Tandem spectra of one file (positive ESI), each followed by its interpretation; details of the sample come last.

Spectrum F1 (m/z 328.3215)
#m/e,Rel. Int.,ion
328.3213,100,C20H42NO2+ (precursor)
305.6820,3,
177.9440,3,
104.0708,20,C4H10NO2+
99.0916,9,
91.8929,4,
71.0858,4,C5H11+
58.0657,14,C3H8N+
57.0704,6,C4H9+
Assignment: Ion formula C20H42NO2+; adduct and structure open. RT 5.6 min.
Candidates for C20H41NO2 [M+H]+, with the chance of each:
carboxymethyl-hexadecyl-dimethylazanium, CCCCCCCCCCCCCCCC[N+](C)(C)CC(=O)[O-] (48%)
none of these (52%)

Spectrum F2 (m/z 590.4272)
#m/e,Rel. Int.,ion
291.2320,26,C19H31O2+
247.2070,11,
177.1130,10,
165.0914,22,C10H13O2+
149.0974,4,
147.0816,7,C10H11O+
133.0861,48,
121.0650,24,C8H9O+
91.8933,4,
89.0598,100,
87.0447,14,C4H7O2+
85.1014,25,C6H13+
84.9542,4,
71.0859,31,C5H11+
57.0706,13,C4H9+
56.9643,3,
Assignment: C31H60NO9+; most likely C31H56O9 as [M+NH4]+. No structure assigned. Likely class: Phenol ethers. RT 5.7 min.
Candidates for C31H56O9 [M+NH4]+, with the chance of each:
CCCCCCCCCc1ccc(OCCOCCOCCOCCOCCOCCOCCOCCO)cc1 (42%)
CCCCCCC(C)(C)c1ccc(OCCOCCOCCOCCOCCOCCOCCOCCO)cc1 (7%)
CCC(C)CCC(CC)c1ccc(OCCOCCOCCOCCOCCOCCOCCOCCO)cc1 (3%)
none of these (48%)

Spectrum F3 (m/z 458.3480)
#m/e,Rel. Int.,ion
441.3242,14,
315.2148,8,
315.1808,91,C16H27O6+
291.2329,17,
247.2066,21,C17H27O+
209.1182,19,C12H17O3+
177.1136,8,
165.0913,51,C10H13O2+
149.1348,6,
147.0816,10,C10H11O+
136.0293,6,
133.0861,66,
129.9538,5,
121.0649,80,C8H9O+
121.0154,5,
93.0703,10,C7H9+
89.0598,100,
85.1015,29,C6H13+
71.0859,63,C5H11+
57.9810,4,
57.0703,25,C4H9+
Assignment: Ion formula C25H48NO6+; adduct and structure open. Likely class: Benzene and substituted derivatives. RT 5.7 min.

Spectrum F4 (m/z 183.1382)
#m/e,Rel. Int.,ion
183.1381,100,C11H19O2+ (precursor)
165.0911,12,
137.0962,11,C9H13O+ (loss of C2H6O)
131.9742,14,
127.0753,12,C7H11O2+ (loss of C4H8)
125.0596,15,C7H9O2+ (loss of C4H10)
123.0806,35,C8H11O+ (loss of C3H8O)
123.0441,13,
113.9638,46,
113.0598,27,C6H9O2+ (loss of C5H10)
109.1016,8,C8H13+ (loss of C3H6O2)
99.0440,14,C5H7O2+ (loss of C6H12)
97.0650,10,C6H9O+ (loss of C5H10O)
95.0857,25,C7H11+ (loss of C4H8O2)
95.0492,15,C6H7O+ (loss of C5H12O)
93.0700,9,C7H9+ (loss of C4H10O2)
81.0701,21,C6H9+
71.0131,59,C3H3O2+
68.9977,12,C3HO2+
67.0549,10,C5H7+
57.0706,11,C4H9+
55.0550,10,C4H7+
Assignment: C11H19O2+; most likely C11H18O2 as [M+H]+. No structure assigned. RT 5.7 min.

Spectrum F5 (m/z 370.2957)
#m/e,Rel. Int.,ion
332.7792,7,
304.7972,6,
227.1283,100,C12H19O4+
211.9039,7,
209.1173,8,
165.0912,53,C10H13O2+
139.0755,7,C8H11O2+
133.0861,23,
121.0650,94,C8H9O+
95.0361,5,
93.0700,7,C7H9+
91.8916,10,
89.0598,38,
85.1011,38,C6H13+
81.0702,5,C6H9+
71.0860,60,C5H11+
58.9676,5,
57.0704,39,C4H9+
Assignment: C21H40NO4+; most likely C21H36O4 as [M+NH4]+. No structure assigned. Likely class: Phenol ethers. RT 5.8 min.
Candidates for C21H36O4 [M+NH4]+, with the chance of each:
CCCCCCC(C)(C)c1ccc(OCCOCCOCCO)cc1 (29%)
none of these (71%)

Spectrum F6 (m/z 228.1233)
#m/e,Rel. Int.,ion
228.1238,100,C11H18NO4+ (precursor)
210.1494,11,
210.1125,12,C11H16NO3+ (loss of H2O)
186.1122,8,C9H16NO3+ (loss of C2H2O)
169.0861,33,C9H13O3+ (loss of C2H5NO)
168.1017,16,C9H14NO2+ (loss of C2H4O2)
151.1118,15,C10H15O+ (loss of CH3NO3)
151.0757,25,C9H11O2+ (loss of C2H7NO2)
150.0913,8,C9H12NO+ (loss of C2H6O3)
127.0754,13,C7H11O2+
126.0914,8,C7H12NO+
123.1170,11,C9H15+
123.0806,13,C8H11O+
116.0707,8,C5H10NO2+
109.0650,57,C7H9O+
98.0602,14,C5H8NO+
97.0650,10,C6H9O+
96.0810,8,C6H10N+
95.0856,10,C7H11+
91.9801,10,
90.9768,21,
60.0448,10,C2H6NO+
Assignment: Ion formula C11H18NO4+; adduct and structure open. RT 10.2 min.

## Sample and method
Organism or sample type: Homo sapiens
Acquired on: Q Exactive
Study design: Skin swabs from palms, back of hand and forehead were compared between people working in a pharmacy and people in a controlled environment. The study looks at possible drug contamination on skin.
Material: skin swab
Dataset: Pharm vs Control Skin study
Repository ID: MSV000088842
